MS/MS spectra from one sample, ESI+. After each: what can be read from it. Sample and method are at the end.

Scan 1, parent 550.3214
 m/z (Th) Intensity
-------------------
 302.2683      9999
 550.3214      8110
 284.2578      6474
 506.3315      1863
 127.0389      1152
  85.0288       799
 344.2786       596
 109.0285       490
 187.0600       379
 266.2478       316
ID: Tentative composition C26H48NO11+. Confidence 0.88. RT = 290 s.
Peak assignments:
- m/z 85.0288 C4H5O2+
- m/z 109.0285 C6H5O2+
- m/z 284.2578 C17H34NO2+
- m/z 302.2683 C17H36NO3+
- m/z 344.2786 C19H38NO4+
- m/z 506.3315 C25H48NO9+ loss of CO2
- m/z 550.3214 C26H48NO11+ (precursor)

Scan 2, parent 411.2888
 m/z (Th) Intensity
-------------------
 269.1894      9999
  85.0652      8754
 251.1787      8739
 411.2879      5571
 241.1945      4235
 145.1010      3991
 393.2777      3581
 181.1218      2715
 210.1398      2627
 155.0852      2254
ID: The ion is C27H39O3+. May be an in-source fragment. Confidence 0.99. RT = 290 s.
Peak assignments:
- m/z 85.0652 C5H9O+
- m/z 145.1010 C11H13+
- m/z 155.0852 C12H11+
- m/z 181.1218 C11H17O2+
- m/z 210.1398 C16H18+•
- m/z 241.1945 C18H25+
- m/z 251.1787 C19H23+
- m/z 269.1894 C19H25O+
- m/z 393.2777 C27H37O2+ loss of H2O
- m/z 411.2879 C27H39O3+ (precursor)

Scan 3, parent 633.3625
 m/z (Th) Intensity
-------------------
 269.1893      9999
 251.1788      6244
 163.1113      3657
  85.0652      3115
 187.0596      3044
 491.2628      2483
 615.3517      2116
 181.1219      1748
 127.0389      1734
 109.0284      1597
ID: The ion is C35H53O10+. Class: Steroids and steroid derivatives. Confidence 1.00. RT = 291 s.
Peak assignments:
- m/z 85.0652 C5H9O+
- m/z 109.0284 C6H5O2+
- m/z 163.1113 C11H15O+
- m/z 181.1219 C11H17O2+
- m/z 187.0596 C8H11O5+
- m/z 251.1788 C19H23+
- m/z 269.1893 C19H25O+
- m/z 491.2628 C27H39O8+
- m/z 615.3517 C35H51O9+ loss of H2O

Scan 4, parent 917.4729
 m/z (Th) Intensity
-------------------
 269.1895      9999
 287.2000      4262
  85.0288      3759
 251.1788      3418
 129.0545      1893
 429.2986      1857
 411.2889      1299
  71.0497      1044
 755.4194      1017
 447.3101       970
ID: Likely formula C45H72O19 ([M+H]+, ion C45H73O19+). Class: Steroids and steroid derivatives. Confidence 0.91. RT = 291 s.
Peak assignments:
- m/z 71.0497 C4H7O+
- m/z 85.0288 C4H5O2+
- m/z 129.0545 C6H9O3+
- m/z 251.1788 C19H23+
- m/z 269.1895 C19H25O+
- m/z 287.2000 C19H27O2+
- m/z 411.2889 C27H39O3+
- m/z 429.2986 C27H41O4+
- m/z 447.3101 C27H43O5+
- m/z 755.4194 C39H63O14+

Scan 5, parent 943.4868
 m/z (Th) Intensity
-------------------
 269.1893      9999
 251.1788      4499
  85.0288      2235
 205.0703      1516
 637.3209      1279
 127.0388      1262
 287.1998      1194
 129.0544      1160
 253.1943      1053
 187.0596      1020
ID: Likely formula C47H74O19 ([M+H]+, ion C47H75O19+). Class: Steroids and steroid derivatives. Confidence 0.97. RT = 291 s.
Peak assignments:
- m/z 85.0288 C4H5O2+
- m/z 129.0544 C6H9O3+
- m/z 187.0596 C8H11O5+
- m/z 205.0703 C8H13O6+
- m/z 251.1788 C19H23+
- m/z 253.1943 C19H25+
- m/z 269.1893 C19H25O+
- m/z 287.1998 C19H27O2+
- m/z 637.3209 C33H49O12+

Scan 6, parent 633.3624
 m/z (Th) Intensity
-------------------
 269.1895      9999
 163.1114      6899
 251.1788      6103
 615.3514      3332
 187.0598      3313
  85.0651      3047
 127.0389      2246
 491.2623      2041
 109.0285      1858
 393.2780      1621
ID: The ion is C35H53O10+. Class: Steroids and steroid derivatives. Confidence 1.00. RT = 292 s.
Peak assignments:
- m/z 85.0651 C5H9O+
- m/z 109.0285 C6H5O2+
- m/z 163.1114 C11H15O+
- m/z 187.0598 C8H11O5+
- m/z 251.1788 C19H23+
- m/z 269.1895 C19H25O+
- m/z 393.2780 C27H37O2+
- m/z 491.2623 C27H39O8+
- m/z 615.3514 C35H51O9+ loss of H2O

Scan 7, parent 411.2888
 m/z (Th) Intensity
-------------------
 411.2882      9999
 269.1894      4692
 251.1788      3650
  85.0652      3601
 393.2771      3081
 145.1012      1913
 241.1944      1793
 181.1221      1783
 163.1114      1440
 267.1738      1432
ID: The ion is C27H39O3+. Class: Steroids and steroid derivatives. May be an in-source fragment. Confidence 1.00. RT = 294 s.
Peak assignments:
- m/z 85.0652 C5H9O+
- m/z 145.1012 C11H13+
- m/z 163.1114 C11H15O+
- m/z 181.1221 C11H17O2+
- m/z 241.1944 C18H25+
- m/z 251.1788 C19H23+
- m/z 267.1738 C19H23O+
- m/z 269.1894 C19H25O+
- m/z 393.2771 C27H37O2+ loss of H2O
- m/z 411.2882 C27H39O3+ (precursor)

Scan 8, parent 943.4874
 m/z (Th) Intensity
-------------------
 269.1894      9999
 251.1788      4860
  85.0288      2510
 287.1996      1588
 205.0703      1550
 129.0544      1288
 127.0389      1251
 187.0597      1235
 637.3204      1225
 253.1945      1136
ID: Likely formula C47H74O19 ([M+H]+, ion C47H75O19+). Class: Steroids and steroid derivatives. Confidence 0.97. RT = 294 s.
Peak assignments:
- m/z 85.0288 C4H5O2+
- m/z 129.0544 C6H9O3+
- m/z 187.0597 C8H11O5+
- m/z 205.0703 C8H13O6+
- m/z 251.1788 C19H23+
- m/z 253.1945 C19H25+
- m/z 269.1894 C19H25O+
- m/z 287.1996 C19H27O2+
- m/z 637.3204 C33H49O12+

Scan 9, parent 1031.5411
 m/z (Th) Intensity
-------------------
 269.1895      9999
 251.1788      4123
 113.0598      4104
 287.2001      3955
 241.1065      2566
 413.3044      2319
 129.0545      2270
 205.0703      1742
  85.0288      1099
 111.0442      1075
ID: The ion is C51H83O21+. Class: Steroids and steroid derivatives. Confidence 0.97. RT = 294 s.
Peak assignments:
- m/z 85.0288 C4H5O2+
- m/z 111.0442 C6H7O2+
- m/z 113.0598 C6H9O2+
- m/z 129.0545 C6H9O3+
- m/z 205.0703 C8H13O6+
- m/z 241.1065 C12H17O5+
- m/z 251.1788 C19H23+
- m/z 269.1895 C19H25O+
- m/z 287.2001 C19H27O2+
- m/z 413.3044 C27H41O3+

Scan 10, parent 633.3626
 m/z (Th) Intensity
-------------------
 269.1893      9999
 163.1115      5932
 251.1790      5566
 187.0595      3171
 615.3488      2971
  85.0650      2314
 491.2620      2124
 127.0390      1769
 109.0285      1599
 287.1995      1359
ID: The ion is C35H53O10+. Class: Steroids and steroid derivatives. Confidence 1.00. RT = 294 s.
Peak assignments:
- m/z 85.0650 C5H9O+
- m/z 109.0285 C6H5O2+
- m/z 163.1115 C11H15O+
- m/z 187.0595 C8H11O5+
- m/z 251.1790 C19H23+
- m/z 269.1893 C19H25O+
- m/z 287.1995 C19H27O2+
- m/z 491.2620 C27H39O8+

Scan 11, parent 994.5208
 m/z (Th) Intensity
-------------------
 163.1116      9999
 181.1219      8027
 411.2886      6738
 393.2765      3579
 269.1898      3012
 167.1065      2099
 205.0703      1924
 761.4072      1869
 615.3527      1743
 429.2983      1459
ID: Likely formula C47H76O21 ([M+NH4]+, ion C47H80NO21+). Class: Steroids and steroid derivatives. Confidence 0.94. RT = 295 s.
Peak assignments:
- m/z 163.1116 C11H15O+
- m/z 167.1065 C10H15O2+
- m/z 181.1219 C11H17O2+
- m/z 205.0703 C8H13O6+
- m/z 269.1898 C19H25O+
- m/z 411.2886 C27H39O3+
- m/z 429.2983 C27H41O4+

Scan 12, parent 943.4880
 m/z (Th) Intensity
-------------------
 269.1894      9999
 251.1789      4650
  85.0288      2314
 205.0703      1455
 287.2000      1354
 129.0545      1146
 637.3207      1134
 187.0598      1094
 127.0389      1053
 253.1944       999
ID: Likely formula C47H74O19 ([M+H]+, ion C47H75O19+). Class: Steroids and steroid derivatives. Confidence 0.97. RT = 295 s.
Peak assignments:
- m/z 85.0288 C4H5O2+
- m/z 129.0545 C6H9O3+
- m/z 187.0598 C8H11O5+
- m/z 205.0703 C8H13O6+
- m/z 251.1789 C19H23+
- m/z 253.1944 C19H25+
- m/z 269.1894 C19H25O+
- m/z 287.2000 C19H27O2+
- m/z 637.3207 C33H49O12+

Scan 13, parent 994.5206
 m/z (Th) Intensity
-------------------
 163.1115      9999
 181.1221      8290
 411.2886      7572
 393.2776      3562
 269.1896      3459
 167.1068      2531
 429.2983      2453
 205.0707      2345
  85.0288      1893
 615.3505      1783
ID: Likely formula C47H76O21 ([M+NH4]+, ion C47H80NO21+). Class: Steroids and steroid derivatives. Confidence 0.93. RT = 296 s.
Peak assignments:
- m/z 85.0288 C4H5O2+
- m/z 163.1115 C11H15O+
- m/z 167.1068 C10H15O2+
- m/z 181.1221 C11H17O2+
- m/z 205.0707 C8H13O6+
- m/z 269.1896 C19H25O+
- m/z 393.2776 C27H37O2+
- m/z 411.2886 C27H39O3+
- m/z 429.2983 C27H41O4+

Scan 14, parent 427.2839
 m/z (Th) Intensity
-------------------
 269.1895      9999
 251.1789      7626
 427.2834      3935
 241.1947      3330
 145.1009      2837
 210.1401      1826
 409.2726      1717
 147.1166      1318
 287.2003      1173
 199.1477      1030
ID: The ion is C27H39O4+. Confidence 0.99. RT = 296 s.
Peak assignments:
- m/z 145.1009 C11H13+
- m/z 147.1166 C11H15+
- m/z 199.1477 C15H19+
- m/z 210.1401 C16H18+•
- m/z 241.1947 C18H25+
- m/z 251.1789 C19H23+
- m/z 269.1895 C19H25O+
- m/z 287.2003 C19H27O2+
- m/z 409.2726 C27H37O3+ loss of H2O
- m/z 427.2834 C27H39O4+ (precursor)

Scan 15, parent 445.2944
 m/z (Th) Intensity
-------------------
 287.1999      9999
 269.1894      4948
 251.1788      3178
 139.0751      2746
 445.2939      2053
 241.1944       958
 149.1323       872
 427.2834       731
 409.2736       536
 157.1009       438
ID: The ion is C27H41O5+. Class: Steroids and steroid derivatives. Confidence 1.00. RT = 296 s.
Peak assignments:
- m/z 139.0751 C8H11O2+
- m/z 149.1323 C11H17+
- m/z 157.1009 C12H13+
- m/z 241.1944 C18H25+
- m/z 251.1788 C19H23+
- m/z 269.1894 C19H25O+
- m/z 287.1999 C19H27O2+
- m/z 409.2736 C27H37O3+ loss of 2 H2O
- m/z 427.2834 C27H39O4+ loss of H2O
- m/z 445.2939 C27H41O5+ (precursor)

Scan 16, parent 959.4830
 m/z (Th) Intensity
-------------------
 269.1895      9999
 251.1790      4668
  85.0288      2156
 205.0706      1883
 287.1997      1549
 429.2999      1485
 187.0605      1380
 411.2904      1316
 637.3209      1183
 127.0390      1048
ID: Likely formula C47H74O20 ([M+H]+, ion C47H75O20+). Class: Steroids and steroid derivatives. Confidence 0.95. RT = 296 s.
Peak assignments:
- m/z 85.0288 C4H5O2+
- m/z 187.0605 C8H11O5+
- m/z 205.0706 C8H13O6+
- m/z 251.1790 C19H23+
- m/z 269.1895 C19H25O+
- m/z 287.1997 C19H27O2+
- m/z 411.2904 C27H39O3+
- m/z 429.2999 C27H41O4+
- m/z 637.3209 C33H49O12+

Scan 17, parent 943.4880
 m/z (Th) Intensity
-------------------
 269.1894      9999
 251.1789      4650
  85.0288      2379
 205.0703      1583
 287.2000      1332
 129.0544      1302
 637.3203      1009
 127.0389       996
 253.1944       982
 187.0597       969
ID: Likely formula C47H74O19 ([M+H]+, ion C47H75O19+). Class: Steroids and steroid derivatives. Confidence 0.97. RT = 297 s.
Peak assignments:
- m/z 85.0288 C4H5O2+
- m/z 129.0544 C6H9O3+
- m/z 187.0597 C8H11O5+
- m/z 205.0703 C8H13O6+
- m/z 251.1789 C19H23+
- m/z 253.1944 C19H25+
- m/z 269.1894 C19H25O+
- m/z 287.2000 C19H27O2+
- m/z 637.3203 C33H49O12+

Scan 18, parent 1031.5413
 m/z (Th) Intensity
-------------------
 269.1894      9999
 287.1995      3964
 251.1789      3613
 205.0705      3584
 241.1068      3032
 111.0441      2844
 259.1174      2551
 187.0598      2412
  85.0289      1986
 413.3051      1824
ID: The ion is C51H83O21+. Class: Steroids and steroid derivatives. Confidence 0.97. RT = 297 s.
Peak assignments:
- m/z 85.0289 C4H5O2+
- m/z 111.0441 C6H7O2+
- m/z 187.0598 C8H11O5+
- m/z 205.0705 C8H13O6+
- m/z 241.1068 C12H17O5+
- m/z 251.1789 C19H23+
- m/z 259.1174 C12H19O6+
- m/z 269.1894 C19H25O+
- m/z 287.1995 C19H27O2+
- m/z 413.3051 C27H41O3+

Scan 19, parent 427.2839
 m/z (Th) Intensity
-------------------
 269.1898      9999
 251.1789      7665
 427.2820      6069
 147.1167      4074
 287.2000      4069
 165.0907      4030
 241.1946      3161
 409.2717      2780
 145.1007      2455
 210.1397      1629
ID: The ion is C27H39O4+. Confidence 0.99. RT = 297 s.
Peak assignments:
- m/z 145.1007 C11H13+
- m/z 147.1167 C11H15+
- m/z 165.0907 C10H13O2+
- m/z 210.1397 C16H18+•
- m/z 241.1946 C18H25+
- m/z 251.1789 C19H23+
- m/z 269.1898 C19H25O+
- m/z 287.2000 C19H27O2+
- m/z 427.2820 C27H39O4+ (precursor)

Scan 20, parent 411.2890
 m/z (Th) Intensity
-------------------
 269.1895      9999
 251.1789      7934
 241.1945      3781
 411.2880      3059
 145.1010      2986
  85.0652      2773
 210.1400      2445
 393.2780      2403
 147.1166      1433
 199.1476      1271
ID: The ion is C27H39O3+. Confidence 0.99. RT = 297 s.
Peak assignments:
- m/z 85.0652 C5H9O+
- m/z 145.1010 C11H13+
- m/z 147.1166 C11H15+
- m/z 199.1476 C15H19+
- m/z 210.1400 C16H18+•
- m/z 241.1945 C18H25+
- m/z 251.1789 C19H23+
- m/z 269.1895 C19H25O+
- m/z 393.2780 C27H37O2+ loss of H2O
- m/z 411.2880 C27H39O3+ (precursor)

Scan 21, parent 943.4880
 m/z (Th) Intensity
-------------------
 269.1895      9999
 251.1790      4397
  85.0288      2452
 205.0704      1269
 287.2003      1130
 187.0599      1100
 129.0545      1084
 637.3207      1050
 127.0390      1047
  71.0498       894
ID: Likely formula C47H74O19 ([M+H]+, ion C47H75O19+). Class: Steroids and steroid derivatives. Confidence 0.97. RT = 298 s.
Peak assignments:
- m/z 71.0498 C4H7O+
- m/z 85.0288 C4H5O2+
- m/z 129.0545 C6H9O3+
- m/z 187.0599 C8H11O5+
- m/z 205.0704 C8H13O6+
- m/z 251.1790 C19H23+
- m/z 269.1895 C19H25O+
- m/z 287.2003 C19H27O2+
- m/z 637.3207 C33H49O12+

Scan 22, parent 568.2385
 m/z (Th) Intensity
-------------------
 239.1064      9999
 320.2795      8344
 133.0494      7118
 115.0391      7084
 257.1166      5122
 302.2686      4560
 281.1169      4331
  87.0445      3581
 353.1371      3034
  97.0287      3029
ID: Likely formula C27H34O12 ([M+NH4]+, ion C27H38NO12+). Confidence 0.99. RT = 298 s.
Peak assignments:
- m/z 87.0445 C4H7O2+
- m/z 97.0287 C5H5O2+
- m/z 115.0391 C5H7O3+
- m/z 133.0494 C5H9O4+
- m/z 239.1064 C16H15O2+
- m/z 257.1166 C16H17O3+
- m/z 281.1169 C18H17O3+

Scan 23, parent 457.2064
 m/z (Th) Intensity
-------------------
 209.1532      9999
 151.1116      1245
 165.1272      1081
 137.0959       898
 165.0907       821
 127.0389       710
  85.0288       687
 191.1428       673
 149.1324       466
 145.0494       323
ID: The ion is C22H33O10+. Class: Fatty Acyls. Confidence 0.99. RT = 298 s.
Peak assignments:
- m/z 85.0288 C4H5O2+
- m/z 137.0959 C9H13O+
- m/z 149.1324 C11H17+
- m/z 151.1116 C10H15O+
- m/z 165.0907 C10H13O2+
- m/z 165.1272 C11H17O+
- m/z 191.1428 C13H19O+
- m/z 209.1532 C13H21O2+

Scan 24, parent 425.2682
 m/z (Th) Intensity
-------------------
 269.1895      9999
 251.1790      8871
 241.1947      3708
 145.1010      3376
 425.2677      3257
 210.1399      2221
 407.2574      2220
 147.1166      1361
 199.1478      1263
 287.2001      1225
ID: The ion is C27H37O4+. Confidence 0.99. RT = 298 s.
Peak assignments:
- m/z 145.1010 C11H13+
- m/z 147.1166 C11H15+
- m/z 199.1478 C15H19+
- m/z 210.1399 C16H18+•
- m/z 241.1947 C18H25+
- m/z 251.1790 C19H23+
- m/z 269.1895 C19H25O+
- m/z 287.2001 C19H27O2+
- m/z 407.2574 C27H35O3+ loss of H2O
- m/z 425.2677 C27H37O4+ (precursor)

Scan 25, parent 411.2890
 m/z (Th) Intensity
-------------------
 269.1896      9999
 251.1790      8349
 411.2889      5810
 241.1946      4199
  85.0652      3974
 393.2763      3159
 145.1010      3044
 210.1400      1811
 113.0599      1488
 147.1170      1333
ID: The ion is C27H39O3+. Class: Steroids and steroid derivatives. Confidence 1.00. RT = 299 s.
Peak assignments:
- m/z 85.0652 C5H9O+
- m/z 113.0599 C6H9O2+
- m/z 145.1010 C11H13+
- m/z 147.1170 C11H15+
- m/z 210.1400 C16H18+•
- m/z 241.1946 C18H25+
- m/z 251.1790 C19H23+
- m/z 269.1896 C19H25O+
- m/z 411.2889 C27H39O3+ (precursor)

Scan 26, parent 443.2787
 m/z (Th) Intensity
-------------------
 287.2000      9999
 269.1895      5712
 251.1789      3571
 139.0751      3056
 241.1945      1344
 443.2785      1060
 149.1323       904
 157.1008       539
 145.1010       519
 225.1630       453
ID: The ion is C27H39O5+. Confidence 1.00. RT = 299 s.
Peak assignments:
- m/z 139.0751 C8H11O2+
- m/z 145.1010 C11H13+
- m/z 149.1323 C11H17+
- m/z 157.1008 C12H13+
- m/z 225.1630 C17H21+
- m/z 241.1945 C18H25+
- m/z 251.1789 C19H23+
- m/z 269.1895 C19H25O+
- m/z 287.2000 C19H27O2+
- m/z 443.2785 C27H39O5+ (precursor)

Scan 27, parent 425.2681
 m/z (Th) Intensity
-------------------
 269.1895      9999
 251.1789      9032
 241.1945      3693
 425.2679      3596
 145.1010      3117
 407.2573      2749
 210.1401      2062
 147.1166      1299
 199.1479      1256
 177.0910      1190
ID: The ion is C27H37O4+. Confidence 0.99. RT = 299 s.
Peak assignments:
- m/z 145.1010 C11H13+
- m/z 147.1166 C11H15+
- m/z 177.0910 C11H13O2+
- m/z 199.1479 C15H19+
- m/z 210.1401 C16H18+•
- m/z 241.1945 C18H25+
- m/z 251.1789 C19H23+
- m/z 269.1895 C19H25O+
- m/z 407.2573 C27H35O3+ loss of H2O
- m/z 425.2679 C27H37O4+ (precursor)

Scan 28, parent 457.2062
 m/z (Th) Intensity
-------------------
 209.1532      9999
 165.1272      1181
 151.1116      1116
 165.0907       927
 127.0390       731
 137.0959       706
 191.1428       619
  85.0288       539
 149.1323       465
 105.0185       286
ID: The ion is C22H33O10+. Class: Fatty Acyls. Confidence 0.99. RT = 299 s.
Peak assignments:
- m/z 85.0288 C4H5O2+
- m/z 137.0959 C9H13O+
- m/z 149.1323 C11H17+
- m/z 151.1116 C10H15O+
- m/z 165.0907 C10H13O2+
- m/z 165.1272 C11H17O+
- m/z 191.1428 C13H19O+
- m/z 209.1532 C13H21O2+

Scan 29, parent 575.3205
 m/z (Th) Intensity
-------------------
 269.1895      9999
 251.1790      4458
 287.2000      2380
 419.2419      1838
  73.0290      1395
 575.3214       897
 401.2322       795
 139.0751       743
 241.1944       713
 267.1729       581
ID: The ion is C32H47O9+. Class: Steroids and steroid derivatives. Confidence 0.99. RT = 299 s.
Peak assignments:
- m/z 73.0290 C3H5O2+
- m/z 139.0751 C8H11O2+
- m/z 241.1944 C18H25+
- m/z 251.1790 C19H23+
- m/z 269.1895 C19H25O+
- m/z 287.2000 C19H27O2+
- m/z 401.2322 C24H33O5+
- m/z 419.2419 C24H35O6+
- m/z 575.3214 C32H47O9+ (precursor)

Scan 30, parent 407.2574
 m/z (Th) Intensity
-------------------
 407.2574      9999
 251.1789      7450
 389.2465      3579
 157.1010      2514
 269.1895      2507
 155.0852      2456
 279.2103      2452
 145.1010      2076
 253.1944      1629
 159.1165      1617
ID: The ion is C27H35O3+. Confidence 0.99. RT = 299 s.
Peak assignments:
- m/z 145.1010 C11H13+
- m/z 155.0852 C12H11+
- m/z 157.1010 C12H13+
- m/z 159.1165 C12H15+
- m/z 251.1789 C19H23+
- m/z 253.1944 C19H25+
- m/z 269.1895 C19H25O+
- m/z 279.2103 C21H27+
- m/z 389.2465 C27H33O2+ loss of H2O
- m/z 407.2574 C27H35O3+ (precursor)

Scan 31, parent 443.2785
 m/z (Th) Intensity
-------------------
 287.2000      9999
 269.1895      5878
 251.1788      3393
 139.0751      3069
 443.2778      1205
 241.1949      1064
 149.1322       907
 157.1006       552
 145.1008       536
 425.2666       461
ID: The ion is C27H39O5+. Confidence 1.00. RT = 300 s.
Peak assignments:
- m/z 139.0751 C8H11O2+
- m/z 145.1008 C11H13+
- m/z 149.1322 C11H17+
- m/z 157.1006 C12H13+
- m/z 241.1949 C18H25+
- m/z 251.1788 C19H23+
- m/z 269.1895 C19H25O+
- m/z 287.2000 C19H27O2+
- m/z 425.2666 C27H37O4+ loss of H2O
- m/z 443.2778 C27H39O5+ (precursor)

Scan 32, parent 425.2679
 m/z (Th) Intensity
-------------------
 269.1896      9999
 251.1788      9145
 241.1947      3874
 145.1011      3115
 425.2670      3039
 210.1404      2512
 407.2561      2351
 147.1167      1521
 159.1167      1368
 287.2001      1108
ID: The ion is C27H37O4+. Confidence 0.99. RT = 300 s.
Peak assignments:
- m/z 145.1011 C11H13+
- m/z 147.1167 C11H15+
- m/z 159.1167 C12H15+
- m/z 210.1404 C16H18+•
- m/z 241.1947 C18H25+
- m/z 251.1788 C19H23+
- m/z 269.1896 C19H25O+
- m/z 287.2001 C19H27O2+
- m/z 407.2561 C27H35O3+ loss of H2O
- m/z 425.2670 C27H37O4+ (precursor)

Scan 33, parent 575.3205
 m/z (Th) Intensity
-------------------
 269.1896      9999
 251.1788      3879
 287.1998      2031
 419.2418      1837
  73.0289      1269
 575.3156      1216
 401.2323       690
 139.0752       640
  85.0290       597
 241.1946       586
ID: The ion is C32H47O9+. Class: Steroids and steroid derivatives. Confidence 0.99. RT = 300 s.
Peak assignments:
- m/z 73.0289 C3H5O2+
- m/z 85.0290 C4H5O2+
- m/z 139.0752 C8H11O2+
- m/z 241.1946 C18H25+
- m/z 251.1788 C19H23+
- m/z 269.1896 C19H25O+
- m/z 287.1998 C19H27O2+
- m/z 401.2323 C24H33O5+
- m/z 419.2418 C24H35O6+
- m/z 575.3156 C32H47O9+ (precursor)

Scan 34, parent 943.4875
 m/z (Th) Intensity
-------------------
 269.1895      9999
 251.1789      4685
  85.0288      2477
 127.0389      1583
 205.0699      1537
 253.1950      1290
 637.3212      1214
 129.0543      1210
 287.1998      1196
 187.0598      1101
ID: Likely formula C47H74O19 ([M+H]+, ion C47H75O19+). Class: Steroids and steroid derivatives. Confidence 0.97. RT = 301 s.
Peak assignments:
- m/z 85.0288 C4H5O2+
- m/z 129.0543 C6H9O3+
- m/z 187.0598 C8H11O5+
- m/z 205.0699 C8H13O6+
- m/z 251.1789 C19H23+
- m/z 253.1950 C19H25+
- m/z 269.1895 C19H25O+
- m/z 287.1998 C19H27O2+
- m/z 637.3212 C33H49O12+

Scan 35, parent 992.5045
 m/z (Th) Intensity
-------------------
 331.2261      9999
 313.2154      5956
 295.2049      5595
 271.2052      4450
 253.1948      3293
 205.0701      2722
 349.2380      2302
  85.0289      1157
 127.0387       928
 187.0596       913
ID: Likely formula C47H74O21 ([M+NH4]+, ion C47H78NO21+). Class: Steroids and steroid derivatives. Confidence 0.98. RT = 302 s.
Peak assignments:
- m/z 85.0289 C4H5O2+
- m/z 187.0596 C8H11O5+
- m/z 205.0701 C8H13O6+
- m/z 253.1948 C19H25+
- m/z 271.2052 C19H27O+
- m/z 295.2049 C21H27O+
- m/z 313.2154 C21H29O2+
- m/z 331.2261 C21H31O3+
- m/z 349.2380 C21H33O4+

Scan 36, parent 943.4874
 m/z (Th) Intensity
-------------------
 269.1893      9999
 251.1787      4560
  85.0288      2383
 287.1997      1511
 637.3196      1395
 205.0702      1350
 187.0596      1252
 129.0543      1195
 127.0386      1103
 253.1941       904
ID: Likely formula C47H74O19 ([M+H]+, ion C47H75O19+). Class: Steroids and steroid derivatives. Confidence 0.97. RT = 302 s.
Peak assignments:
- m/z 85.0288 C4H5O2+
- m/z 129.0543 C6H9O3+
- m/z 187.0596 C8H11O5+
- m/z 205.0702 C8H13O6+
- m/z 251.1787 C19H23+
- m/z 253.1941 C19H25+
- m/z 269.1893 C19H25O+
- m/z 287.1997 C19H27O2+
- m/z 637.3196 C33H49O12+

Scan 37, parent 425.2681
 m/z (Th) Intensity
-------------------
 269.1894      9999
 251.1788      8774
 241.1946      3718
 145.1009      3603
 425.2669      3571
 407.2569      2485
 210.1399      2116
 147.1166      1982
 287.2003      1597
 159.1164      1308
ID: The ion is C27H37O4+. Confidence 0.99. RT = 302 s.
Peak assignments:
- m/z 145.1009 C11H13+
- m/z 147.1166 C11H15+
- m/z 159.1164 C12H15+
- m/z 210.1399 C16H18+•
- m/z 241.1946 C18H25+
- m/z 251.1788 C19H23+
- m/z 269.1894 C19H25O+
- m/z 287.2003 C19H27O2+
- m/z 407.2569 C27H35O3+ loss of H2O
- m/z 425.2669 C27H37O4+ (precursor)

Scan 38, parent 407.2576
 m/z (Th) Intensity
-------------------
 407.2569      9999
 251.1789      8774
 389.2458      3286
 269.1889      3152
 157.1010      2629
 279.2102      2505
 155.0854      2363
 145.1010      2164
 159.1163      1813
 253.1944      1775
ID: The ion is C27H35O3+. Confidence 0.99. RT = 302 s.
Peak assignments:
- m/z 145.1010 C11H13+
- m/z 155.0854 C12H11+
- m/z 157.1010 C12H13+
- m/z 159.1163 C12H15+
- m/z 251.1789 C19H23+
- m/z 253.1944 C19H25+
- m/z 269.1889 C19H25O+
- m/z 279.2102 C21H27+
- m/z 389.2458 C27H33O2+ loss of H2O
- m/z 407.2569 C27H35O3+ (precursor)

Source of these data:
Species: Ruscus aculeatus
Mass spectrometer: Orbitrap Fusion
Run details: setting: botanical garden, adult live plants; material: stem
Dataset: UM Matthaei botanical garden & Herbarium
Keywords: Plant peptides
